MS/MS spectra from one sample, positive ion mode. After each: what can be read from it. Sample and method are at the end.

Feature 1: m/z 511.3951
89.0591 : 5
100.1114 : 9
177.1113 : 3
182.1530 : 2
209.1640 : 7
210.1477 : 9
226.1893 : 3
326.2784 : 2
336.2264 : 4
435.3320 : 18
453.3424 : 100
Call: No annotation. RT = 3.4 min Energy setting: 35.

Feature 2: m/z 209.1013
58.9824 : 16
59.0489 : 46 "C3H7O+"
60.9495 : 16
78.8718 : 13
86.9276 : 13
87.0437 : 76 "C4H7O2+"
89.0592 : 30 "C4H9O2+"
103.0385 : 100 "C4H7O3+"
103.0746 : 14 "C5H11O2+"
188.9205 : 16
192.1250 : 14
195.0413 : 15
Call: Ion formula C8H17O6+; adduct and structure open. Confidence 0.99. RT = 3.4 min Energy setting: 35.

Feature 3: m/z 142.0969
52.9403 : 6
68.8943 : 6
71.0600 : 36 "C3H7N2+ loss of C3H5NO"
72.0440 : 10 "C3H6NO+ loss of C3H6N2"
80.0112 : 6
114.1018 : 9 "C5H12N3+ loss of CO"
142.0969 : 100 "precursor"
Call: Ion formula C6H12N3O+; adduct and structure open. Confidence 0.94. RT = 3.4 min Energy setting: 35.

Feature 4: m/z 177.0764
51.9225 : 3
51.9276 : 3
67.0182 : 3 "C4H3O+"
81.0443 : 56 "C4H5N2+ loss of C4H4N2O"
85.0060 : 4
90.0708 : 3
104.8534 : 3
108.0551 : 56 "C5H6N3+ loss of C3H3NO"
116.9706 : 3
134.0705 : 12 "C7H8N3+ loss of HNCO"
137.9215 : 4
177.0764 : 100 "precursor"
Call: Ion formula C8H9N4O+; adduct and structure open. Confidence 0.99. RT = 3.4 min Energy setting: 35.

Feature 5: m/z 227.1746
55.0539 : 40 "C4H7+"
70.0648 : 10 "C4H8N+"
82.0647 : 13 "C5H8N+"
83.0852 : 10 "C6H11+"
100.1115 : 100 "C6H14N+"
128.0696 : 13 "C6H10NO2+ loss of C6H13N"
140.8711 : 11
182.1532 : 15 "C11H20NO+ loss of CH3NO"
227.1748 : 16 "precursor"
Call: Ion formula C12H23N2O2+; adduct and structure open. Confidence 0.91. RT = 3.4 min Energy setting: 35.

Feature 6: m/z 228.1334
55.0539 : 9 "C4H7+"
70.0647 : 100 "C4H8N+"
100.0751 : 10 "C5H10NO+"
100.1113 : 17 "C6H14N+"
114.0542 : 9 "C5H8NO2+"
115.0860 : 45 "C5H11N2O+"
129.1015 : 10 "C6H13N2O+ loss of C4H5NO2"
138.1322 : 8
151.1220 : 9 "C9H15N2+ loss of CH3NO3"
172.0762 : 8
Call: Likely formula C10H17N3O3 ([M+H]+, ion C10H18N3O3+). Confidence 0.94. RT = 3.5 min Energy setting: 35.
Candidates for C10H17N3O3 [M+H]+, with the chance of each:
- 1-[2-(propanoylamino)acetyl]pyrrolidine-2-carboxamide, CCC(=O)NCC(=O)N1CCCC1C(N)=O, p=0.51
- something else, p=0.49

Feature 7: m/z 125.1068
56.0491 : 7 "C3H6N+ loss of C4H7N"
67.0539 : 7 "C5H7+ loss of C2H6N2"
69.0444 : 4 "C3H5N2+ loss of C4H8"
70.0647 : 29 "C4H8N+ loss of C3H5N"
80.0491 : 6 "C5H6N+ loss of C2H7N"
82.0646 : 4 "C5H8N+ loss of C2H5N"
84.0803 : 7 "C5H10N+ loss of C2H3N"
93.0569 : 4 "C6H7N+•"
94.0646 : 3 "C6H8N+ loss of CH5N"
107.0601 : 3
108.0802 : 13 "C7H10N+ loss of NH3"
109.0755 : 3 "C6H9N2+ loss of CH4"
110.0832 : 5
125.1067 : 100 "precursor"
Call: Ion formula C7H13N2+; adduct and structure open. Confidence 1.00. RT = 3.5 min Energy setting: 35.

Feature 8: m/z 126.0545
53.0383 : 8 "C4H5+ loss of C2H3NO2"
54.0335 : 3 "C3H4N+ loss of C3H4O2"
55.0176 : 1 "C3H3O+ loss of C3H5NO"
55.0540 : 2 "C4H7+ loss of C2HNO2"
56.0491 : 5 "C3H6N+ loss of C3H2O2"
57.0331 : 3 "C3H5O+ loss of C3H3NO"
70.0648 : 3 "C4H8N+ loss of C2O2"
71.0124 : 7 "C3H3O2+ loss of C3H5N"
80.0490 : 6 "C5H6N+ loss of CH2O2"
81.0331 : 7 "C5H5O+ loss of CH3NO"
98.0598 : 1 "C5H8NO+ loss of CO"
108.0438 : 4 "C6H6NO+ loss of H2O"
109.0278 : 3 "C6H5O2+ loss of NH3"
126.0544 : 100 "precursor"
Call: Likely formula C6H7NO2 ([M+H]+, ion C6H8NO2+). Confidence 0.99. RT = 3.5 min Energy setting: 35.
Candidates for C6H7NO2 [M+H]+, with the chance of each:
- 2-methyl-4H-1,4-oxazepin-5-one, CC1=CNC(=O)C=CO1, p=0.06
- Cc1occc(=O)c1N (in silico), p=0.04
- Cc1c(N)occc1=O (in silico), p=0.03
- something else, p=0.87

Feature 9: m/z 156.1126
58.0648 : 19 "C3H8N+ loss of C4H6N2O"
69.0694 : 14 "C5H9+ loss of C2H5N3O"
86.0960 : 100 "C5H12N+ loss of C2H2N2O"
88.0753 : 5 "C4H10NO+ loss of C3H4N2"
111.0913 : 13 "C6H11N2+ loss of CH3NO"
128.1178 : 7 "C6H14N3+ loss of CO"
156.1126 : 21 "precursor"
Call: Likely formula C7H13N3O ([M+H]+, ion C7H14N3O+). Confidence 0.96. RT = 3.5 min Energy setting: 35.
Candidates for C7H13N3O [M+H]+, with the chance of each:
- 2-amino-4-butan-2-yl-1,4-dihydroimidazol-5-one, CCC(C)C1N=C(N)NC1=O, p=0.12
- something else, p=0.88

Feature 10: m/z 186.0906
57.0696 : 5
60.0780 : 4
91.0538 : 4 "C7H7+ loss of C5H5NO"
103.1014 : 5
158.0958 : 6 "C11H12N+ loss of CO"
171.0674 : 6 "C11H9NO+•"
186.0907 : 100 "precursor"
Call: Ion formula C12H12NO+; adduct and structure open. Confidence 0.94. RT = 3.5 min Energy setting: 35.
Candidates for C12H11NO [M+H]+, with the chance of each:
- 5-benzylidene-4-methylpyrrol-2-one, CC1=CC(=O)NC1=Cc1ccccc1, p=0.20
- 8-methyl-1,2-dihydro-[1]benzofuro[3,2-c]pyridine, Cc1ccc2oc3c(c2c1)CNC=C3, p=0.08
- Cc1cn2c3c(cccc3c1=O)CC2, p=0.06
- something else, p=0.66

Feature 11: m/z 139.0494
52.9014 : 3
66.0335 : 16 "C4H4N+ loss of C2H3NO2"
68.0492 : 6 "C4H6N+ loss of C2HNO2"
83.0598 : 3
91.9030 : 3
93.0443 : 84 "C5H5N2+ loss of CH2O2"
95.0599 : 20 "C5H7N2+ loss of CO2"
111.0911 : 5
121.0391 : 100 "C6H5N2O+ loss of H2O"
139.0496 : 68 "precursor"
Call: Urocanic acid, C6H6N2O2, [M+H]+, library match (level 2). SMILES O=C(O)C=Cc1cnc[nH]1 Regioisomers cannot be ruled out by MS2. RT = 3.5 min Energy setting: 35.

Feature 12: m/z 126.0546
53.0383 : 10 "C4H5+ loss of C2H3NO2"
53.0397 : 2
54.0335 : 5 "C3H4N+ loss of C3H4O2"
55.0539 : 3 "C4H7+ loss of C2HNO2"
56.0491 : 6 "C3H6N+ loss of C3H2O2"
57.0331 : 3 "C3H5O+ loss of C3H3NO"
70.0648 : 6 "C4H8N+ loss of C2O2"
71.0124 : 8 "C3H3O2+ loss of C3H5N"
80.0490 : 5 "C5H6N+ loss of CH2O2"
81.0331 : 8 "C5H5O+ loss of CH3NO"
98.0596 : 2 "C5H8NO+ loss of CO"
108.0438 : 3 "C6H6NO+ loss of H2O"
109.0280 : 2 "C6H5O2+ loss of NH3"
126.0544 : 100 "precursor"
Call: Likely formula C6H7NO2 ([M+H]+, ion C6H8NO2+). Confidence 0.96. RT = 3.5 min Energy setting: 35.
Candidates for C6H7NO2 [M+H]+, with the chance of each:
- 2-methyl-4H-1,4-oxazepin-5-one, CC1=CNC(=O)C=CO1, p=0.06
- Cc1occc(=O)c1N (in silico), p=0.04
- Cc1c(N)occc1=O (in silico), p=0.03
- something else, p=0.87

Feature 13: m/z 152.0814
51.0383 : 4
68.0492 : 10 "C4H6N+ loss of C3H4N2O"
82.0648 : 7 "C5H8N+ loss of C2H2N2O"
95.0599 : 88 "C5H7N2+ loss of C2H3NO"
96.0439 : 29 "C5H6NO+ loss of C2H4N2"
123.0911 : 5
124.0867 : 5 "C6H10N3+ loss of CO"
135.0913 : 9
143.9260 : 4
152.0813 : 100 "precursor"
Call: Ion formula C7H10N3O+; adduct and structure open. Confidence 1.00. RT = 3.5 min Energy setting: 35.

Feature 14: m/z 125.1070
53.0382 : 4 "C4H5+ loss of C3H8N2"
56.0493 : 8 "C3H6N+ loss of C4H7N"
61.9743 : 4
65.0384 : 4 "C5H5+ loss of C2H8N2"
67.0538 : 27 "C5H7+ loss of C2H6N2"
70.0647 : 17 "C4H8N+ loss of C3H5N"
82.0647 : 4 "C5H8N+ loss of C2H5N"
84.0804 : 10 "C5H10N+ loss of C2H3N"
94.0647 : 19 "C6H8N+ loss of CH5N"
96.0802 : 4 "C6H10N+ loss of CH3N"
98.0959 : 7 "C6H12N+ loss of HCN"
108.0802 : 16 "C7H10N+ loss of NH3"
109.0757 : 5 "C6H9N2+ loss of CH4"
125.1068 : 100 "precursor"
Call: Ion formula C7H13N2+; adduct and structure open. Confidence 1.00. RT = 3.5 min Energy setting: 35.

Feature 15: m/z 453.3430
83.0850 : 3 "C6H11+"
100.1115 : 25 "C6H14N+"
111.0435 : 2 "C6H7O2+"
128.0699 : 3 "C6H10NO2+"
139.0859 : 2 "C7H11N2O+"
182.1530 : 11 "C11H20NO+"
209.1638 : 15 "C12H21N2O+"
210.1479 : 17 "C12H20NO2+"
226.1904 : 6 "C12H24N3O+"
227.1745 : 2 "C12H23N2O2+"
326.2789 : 4 "C18H36N3O2+"
336.2267 : 6 "C18H30N3O3+"
435.3315 : 23 "C24H43N4O3+ loss of H2O"
453.3420 : 100 "precursor"
Call: Ion formula C24H45N4O4+; adduct and structure open. Confidence 1.00. RT = 3.5 min Energy setting: 35.

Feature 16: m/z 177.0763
51.9594 : 3
81.0443 : 44 "C4H5N2+ loss of C4H4N2O"
86.0163 : 3
93.0444 : 6 "C5H5N2+ loss of C3H4N2O"
98.0801 : 3
108.0550 : 45 "C5H6N3+ loss of C3H3NO"
133.0058 : 2
134.0706 : 12 "C7H8N3+ loss of HNCO"
151.9986 : 2
158.1817 : 3
160.0749 : 3
177.0764 : 100 "precursor"
Call: Ion formula C8H9N4O+; adduct and structure open. Confidence 0.99. RT = 3.6 min Energy setting: 35.

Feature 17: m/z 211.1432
67.0607 : 5
71.0669 : 6
95.0600 : 8 "C5H7N2+"
102.8851 : 6
111.0911 : 6 "C6H11N2+"
111.8432 : 6
137.0704 : 7 "C7H9N2O+ loss of C4H10O"
137.1069 : 7 "C8H13N2+ loss of C3H6O2"
151.1223 : 13 "C9H15N2+ loss of C2H4O2"
165.1378 : 25 "C10H17N2+ loss of CH2O2"
193.1328 : 61 "C11H17N2O+ loss of H2O"
211.1434 : 100 "precursor"
Call: Likely formula C11H18N2O2 ([M+H]+, ion C11H19N2O2+). Confidence 0.93. RT = 3.6 min Energy setting: 35.

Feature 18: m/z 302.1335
122.9538 : 5
128.0699 : 100 "C6H10NO2+"
156.0646 : 14 "C7H10NO3+"
199.1070 : 14 "C9H15N2O3+"
254.0568 : 5
Call: Likely formula C12H19N3O6 ([M+H]+, ion C12H20N3O6+). Confidence 0.99. RT = 3.6 min Energy setting: 35.
Candidates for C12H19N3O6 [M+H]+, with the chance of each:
- COC(=O)N1CCCC1C(=O)NC(C)C(=O)NCC(=O)O (in silico), p=0.21
- something else, p=0.79

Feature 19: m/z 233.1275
120.0803 : 6 "C8H10N+"
133.1243 : 6
159.0907 : 9 "C10H11N2+ loss of C3H6O2"
160.0988 : 25 "C10H12N2+•"
187.1223 : 76 "C12H15N2+ loss of CH2O2"
215.1171 : 100 "C13H15N2O+ loss of H2O"
233.1276 : 84 "precursor"
Call: Likely formula C13H16N2O2 ([M+H]+, ion C13H17N2O2+). Class: Benzimidazoles. Confidence 0.99. RT = 3.6 min Energy setting: 35.

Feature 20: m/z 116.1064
54.0334 : 5 "C3H4N+ loss of C3H10O"
57.0695 : 6 "C4H9+ loss of C2H5NO"
58.0648 : 84 "C3H8N+ loss of C3H6O"
59.0726 : 48
70.0648 : 25 "C4H8N+ loss of C2H6O"
116.1065 : 100 "precursor"
Call: Ion formula C6H14NO+; adduct and structure open. Confidence 1.00. RT = 3.6 min Energy setting: 35.
Candidates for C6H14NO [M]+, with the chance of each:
- Acetonyltrimethylammonium, CC(=O)C[N+](C)(C)C, p=0.36
- 2-methoxyethenyl(trimethyl)azanium, COC=C[N+](C)(C)C, p=0.04
- trimethyl(prop-2-enoxy)azanium, C=CCO[N+](C)(C)C, p=0.03
- something else, p=0.57

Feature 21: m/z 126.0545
53.0383 : 9 "C4H5+ loss of C2H3NO2"
54.0335 : 4 "C3H4N+ loss of C3H4O2"
55.0176 : 2 "C3H3O+ loss of C3H5NO"
55.0540 : 3 "C4H7+ loss of C2HNO2"
56.0491 : 6 "C3H6N+ loss of C3H2O2"
57.0332 : 3 "C3H5O+ loss of C3H3NO"
70.0647 : 4 "C4H8N+ loss of C2O2"
71.0124 : 8 "C3H3O2+ loss of C3H5N"
80.0491 : 7 "C5H6N+ loss of CH2O2"
81.0331 : 7 "C5H5O+ loss of CH3NO"
85.0757 : 3
98.0595 : 3 "C5H8NO+ loss of CO"
108.0439 : 5 "C6H6NO+ loss of H2O"
126.0544 : 100 "precursor"
Call: Likely formula C6H7NO2 ([M+H]+, ion C6H8NO2+). Confidence 0.99. RT = 3.6 min Energy setting: 35.
Candidates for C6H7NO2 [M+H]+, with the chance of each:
- 2-methyl-4H-1,4-oxazepin-5-one, CC1=CNC(=O)C=CO1, p=0.06
- Cc1occc(=O)c1N (in silico), p=0.04
- Cc1c(N)occc1=O (in silico), p=0.03
- something else, p=0.87

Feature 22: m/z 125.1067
53.0383 : 4 "C4H5+ loss of C3H8N2"
56.0492 : 6 "C3H6N+ loss of C4H7N"
65.0381 : 5 "C5H5+ loss of C2H8N2"
67.0539 : 30 "C5H7+ loss of C2H6N2"
70.0647 : 21 "C4H8N+ loss of C3H5N"
84.0804 : 8 "C5H10N+ loss of C2H3N"
94.0647 : 16 "C6H8N+ loss of CH5N"
95.0601 : 5 "C5H7N2+ loss of C2H6"
96.0805 : 6 "C6H10N+ loss of CH3N"
98.0960 : 7 "C6H12N+ loss of HCN"
107.0599 : 4
108.0803 : 22 "C7H10N+ loss of NH3"
110.0834 : 7
125.1068 : 100 "precursor"
Call: Ion formula C7H13N2+; adduct and structure open. Confidence 1.00. RT = 3.6 min Energy setting: 35.

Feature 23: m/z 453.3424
83.0852 : 3 "C6H11+"
100.1114 : 20 "C6H14N+"
111.0436 : 2 "C6H7O2+"
128.0699 : 3 "C6H10NO2+"
182.1531 : 11 "C11H20NO+"
209.1638 : 20 "C12H21N2O+"
210.1479 : 17 "C12H20NO2+"
226.1902 : 5 "C12H24N3O+"
227.1745 : 3 "C12H23N2O2+"
326.2789 : 4 "C18H36N3O2+"
336.2265 : 5 "C18H30N3O3+"
412.0779 : 1
435.3316 : 23 "C24H43N4O3+ loss of H2O"
453.3423 : 100 "precursor"
Call: Ion formula C24H45N4O4+; adduct and structure open. Confidence 1.00. RT = 3.6 min Energy setting: 35.

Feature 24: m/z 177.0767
69.9845 : 7
81.0443 : 46 "C4H5N2+ loss of C4H4N2O"
108.0551 : 55 "C5H6N3+ loss of C3H3NO"
134.0707 : 14 "C7H8N3+ loss of HNCO"
141.1138 : 6
177.0764 : 100 "precursor"
Call: Ion formula C8H9N4O+; adduct and structure open. Confidence 0.99. RT = 3.6 min Energy setting: 35.

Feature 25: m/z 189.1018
54.0299 : 5
75.9116 : 4
87.8825 : 4
95.0599 : 68 "C5H7N2+ loss of C6H6O"
107.0491 : 8 "C7H7O+ loss of C4H6N2"
161.0707 : 5 "C9H9N2O+ loss of C2H4"
170.9398 : 4
189.1016 : 100 "precursor"
Call: Likely formula C11H12N2O ([M+H]+, ion C11H13N2O+). Confidence 0.91. RT = 3.6 min Energy setting: 35.
Candidates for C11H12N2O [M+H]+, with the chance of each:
- 4-[(1-methylimidazol-2-yl)methyl]phenol, Cn1ccnc1Cc1ccc(O)cc1, p=0.13
- 4-[(5-methyl-1H-imidazol-4-yl)methyl]phenol, Cc1[nH]cnc1Cc1ccc(O)cc1, p=0.08
- something else, p=0.79

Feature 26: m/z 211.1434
56.0492 : 4 "C3H6N+"
70.0648 : 4 "C4H8N+"
95.0598 : 4 "C5H7N2+"
96.0676 : 6
109.0754 : 7 "C6H9N2+"
110.0832 : 8
111.0912 : 4 "C6H11N2+"
123.0913 : 6 "C7H11N2+ loss of C4H8O2"
136.0987 : 4
138.1145 : 7
151.1223 : 11 "C9H15N2+ loss of C2H4O2"
165.1380 : 35 "C10H17N2+ loss of CH2O2"
193.1328 : 67 "C11H17N2O+ loss of H2O"
211.1434 : 100 "precursor"
Call: Likely formula C11H18N2O2 ([M+H]+, ion C11H19N2O2+). Confidence 0.98. RT = 3.6 min Energy setting: 35.

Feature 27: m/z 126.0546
53.0382 : 7 "C4H5+ loss of C2H3NO2"
54.0335 : 4 "C3H4N+ loss of C3H4O2"
56.0492 : 6 "C3H6N+ loss of C3H2O2"
57.0332 : 2 "C3H5O+ loss of C3H3NO"
68.0491 : 3 "C4H6N+ loss of C2H2O2"
70.0648 : 4 "C4H8N+ loss of C2O2"
71.0124 : 8 "C3H3O2+ loss of C3H5N"
80.0490 : 5 "C5H6N+ loss of CH2O2"
81.0330 : 6 "C5H5O+ loss of CH3NO"
85.0756 : 6
98.0596 : 3 "C5H8NO+ loss of CO"
108.0439 : 5 "C6H6NO+ loss of H2O"
109.0277 : 3 "C6H5O2+ loss of NH3"
126.0543 : 100 "precursor"
Call: Likely formula C6H7NO2 ([M+H]+, ion C6H8NO2+). Confidence 0.98. RT = 3.6 min Energy setting: 35.
Candidates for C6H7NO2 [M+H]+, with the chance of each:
- 2-methyl-4H-1,4-oxazepin-5-one, CC1=CNC(=O)C=CO1, p=0.06
- Cc1occc(=O)c1N (in silico), p=0.04
- Cc1c(N)occc1=O (in silico), p=0.03
- something else, p=0.87

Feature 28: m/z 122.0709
54.0335 : 4 "C3H4N+ loss of C3H4N2"
81.0443 : 72 "C4H5N2+ loss of C2H3N"
82.0521 : 100
95.0599 : 8 "C5H7N2+ loss of HCN"
99.0548 : 3
122.0707 : 80 "precursor"
Call: Ion formula C6H8N3+; adduct and structure open. Confidence 1.00. RT = 3.6 min Energy setting: 35.

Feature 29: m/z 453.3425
100.1114 : 19 "C6H14N+"
114.0909 : 4 "C6H12NO+"
128.0695 : 3 "C6H10NO2+"
182.1531 : 7 "C11H20NO+"
209.1638 : 19 "C12H21N2O+"
210.1479 : 12 "C12H20NO2+"
226.1905 : 7 "C12H24N3O+"
228.1582 : 3 "C12H22NO3+"
318.1970 : 3
322.2470 : 4 "C18H32N3O2+"
326.2787 : 6 "C18H36N3O2+"
336.2274 : 5 "C18H30N3O3+"
435.3315 : 26 "C24H43N4O3+ loss of H2O"
453.3420 : 100 "precursor"
Call: Ion formula C24H45N4O4+; adduct and structure open. Class: Lactams. Confidence 1.00. RT = 3.6 min Energy setting: 35.

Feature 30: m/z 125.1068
56.0491 : 5 "C3H6N+ loss of C4H7N"
65.0383 : 4 "C5H5+ loss of C2H8N2"
67.0538 : 37 "C5H7+ loss of C2H6N2"
69.0445 : 4 "C3H5N2+ loss of C4H8"
70.0648 : 9 "C4H8N+ loss of C3H5N"
80.0492 : 4 "C5H6N+ loss of C2H7N"
84.0803 : 7 "C5H10N+ loss of C2H3N"
94.0647 : 21 "C6H8N+ loss of CH5N"
96.0803 : 6 "C6H10N+ loss of CH3N"
98.0959 : 9 "C6H12N+ loss of HCN"
108.0802 : 16 "C7H10N+ loss of NH3"
109.0758 : 4 "C6H9N2+ loss of CH4"
110.0835 : 6
125.1068 : 100 "precursor"
Call: Ion formula C7H13N2+; adduct and structure open. Confidence 1.00. RT = 3.6 min Energy setting: 35.

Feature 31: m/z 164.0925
50.0145 : 2
55.9520 : 2
63.8988 : 2
76.8766 : 2
79.0286 : 6 "C4H3N2+ loss of C3H7N3"
90.0019 : 2
106.0394 : 17 "C5H4N3+ loss of C2H6N2"
118.0647 : 2
122.0707 : 11 "C6H8N3+ loss of CH2N2"
123.0656 : 2 "C5H7N4+ loss of C2H3N"
147.0659 : 35 "C7H7N4+ loss of NH3"
164.0924 : 100 "precursor"
Call: Ion formula C7H10N5+; adduct and structure open. Confidence 1.00. RT = 3.7 min Energy setting: 35.

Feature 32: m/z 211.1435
81.0443 : 3
82.0520 : 3
95.0597 : 9 "C5H7N2+"
96.0676 : 8
109.0753 : 8 "C6H9N2+"
110.0831 : 14
123.0909 : 6 "C7H11N2+ loss of C4H8O2"
136.0987 : 4
137.1066 : 3
138.1143 : 3
151.1221 : 13 "C9H15N2+ loss of C2H4O2"
165.1378 : 35 "C10H17N2+ loss of CH2O2"
193.1327 : 87 "C11H17N2O+ loss of H2O"
211.1432 : 100 "precursor"
Call: Likely formula C11H18N2O2 ([M+H]+, ion C11H19N2O2+). Confidence 0.98. RT = 3.7 min Energy setting: 35.

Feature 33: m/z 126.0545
53.0383 : 10 "C4H5+ loss of C2H3NO2"
54.0335 : 4 "C3H4N+ loss of C3H4O2"
55.0539 : 3 "C4H7+ loss of C2HNO2"
56.0492 : 9 "C3H6N+ loss of C3H2O2"
57.0331 : 2 "C3H5O+ loss of C3H3NO"
68.0491 : 2 "C4H6N+ loss of C2H2O2"
70.0647 : 4 "C4H8N+ loss of C2O2"
71.0124 : 6 "C3H3O2+ loss of C3H5N"
80.0491 : 4 "C5H6N+ loss of CH2O2"
81.0330 : 5 "C5H5O+ loss of CH3NO"
85.0756 : 5
108.0439 : 4 "C6H6NO+ loss of H2O"
109.0279 : 2 "C6H5O2+ loss of NH3"
126.0544 : 100 "precursor"
Call: Ion formula C6H8NO2+; adduct and structure open. Confidence 1.00. RT = 3.7 min Energy setting: 35.

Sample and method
Organism: Homo sapiens
Acquired on: Obitrap ID-X Tribrid
Material: tibial bone
Time: 219 days post-mortem
Clinical group: deceased body donor
Decomposition stage: Skeletonised
Method: HILIC, positive ESI, metabolomics
Project: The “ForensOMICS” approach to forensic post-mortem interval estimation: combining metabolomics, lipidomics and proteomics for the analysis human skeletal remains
